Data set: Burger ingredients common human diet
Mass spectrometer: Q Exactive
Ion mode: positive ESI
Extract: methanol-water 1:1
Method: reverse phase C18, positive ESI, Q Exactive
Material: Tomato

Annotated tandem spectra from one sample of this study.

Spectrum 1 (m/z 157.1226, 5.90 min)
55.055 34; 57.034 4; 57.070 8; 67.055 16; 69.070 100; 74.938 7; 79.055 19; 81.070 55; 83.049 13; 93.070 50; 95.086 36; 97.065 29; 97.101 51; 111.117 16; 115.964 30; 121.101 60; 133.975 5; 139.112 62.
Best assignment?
Composition C9H17O2+; not identified further. Estimated probability 1.00.
Peak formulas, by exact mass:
139.112 C9H15O+
111.117 C8H15+
97.101 C7H13+
97.065 C6H9O+
95.086 C7H11+
93.070 C7H9+
83.049 C5H7O+
81.070 C6H9+
79.055 C6H7+
69.070 C5H9+
67.055 C5H7+
57.070 C4H9+
57.034 C3H5O+
55.055 C4H7+

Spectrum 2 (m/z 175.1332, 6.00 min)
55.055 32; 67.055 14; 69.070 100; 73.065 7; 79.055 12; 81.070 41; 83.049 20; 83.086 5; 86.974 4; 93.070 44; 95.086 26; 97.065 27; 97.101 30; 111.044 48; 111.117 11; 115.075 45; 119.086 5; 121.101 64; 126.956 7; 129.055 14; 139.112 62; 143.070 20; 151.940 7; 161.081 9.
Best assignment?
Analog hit: Allyl hexanoate | C=CCOC(=O)CCCCC | [M+H]+ | delta +18.0106 | +H2O. That gives C9H19O3+. Likely change: water added: a hydrated form, or a less dehydrated ion of the same compound. The formula is firmer than the structure.
Peak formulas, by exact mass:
139.112 C9H15O+
115.075 C6H11O2+
111.117 C8H15+
97.101 C7H13+
97.065 C6H9O+
95.086 C7H11+
93.070 C7H9+
83.086 C6H11+
83.049 C5H7O+
81.070 C6H9+
79.055 C6H7+
73.065 C4H9O+
69.070 C5H9+
67.055 C5H7+
55.055 C4H7+

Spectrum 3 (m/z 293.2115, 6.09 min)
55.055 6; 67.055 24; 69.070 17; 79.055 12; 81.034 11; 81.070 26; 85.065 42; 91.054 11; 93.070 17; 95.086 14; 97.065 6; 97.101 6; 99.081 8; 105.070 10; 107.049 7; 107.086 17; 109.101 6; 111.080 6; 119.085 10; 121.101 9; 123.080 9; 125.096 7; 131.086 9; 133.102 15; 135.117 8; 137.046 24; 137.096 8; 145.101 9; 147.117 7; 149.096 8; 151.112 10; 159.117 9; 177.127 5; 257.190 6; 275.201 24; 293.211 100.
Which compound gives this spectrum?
Composition C18H29O3+; not identified further. Likely class: Fatty Acyls. Estimated probability 1.00.
Peak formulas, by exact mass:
293.211 C18H29O3+ precursor
275.201 C18H27O2+
257.190 C18H25O+
177.127 C12H17O+
159.117 C12H15+
151.112 C10H15O+
149.096 C10H13O+
147.117 C11H15+
145.101 C11H13+
137.096 C9H13O+
135.117 C10H15+
133.102 C10H13+
131.086 C10H11+
125.096 C8H13O+
123.080 C8H11O+
119.085 C9H11+
111.080 C7H11O+
109.101 C8H13+
107.086 C8H11+
107.049 C7H7O+
105.070 C8H9+
99.081 C6H11O+
97.101 C7H13+
97.065 C6H9O+
95.086 C7H11+
93.070 C7H9+
91.054 C7H7+
85.065 C5H9O+
81.070 C6H9+
81.034 C5H5O+
79.055 C6H7+
69.070 C5H9+
67.055 C5H7+
55.055 C4H7+
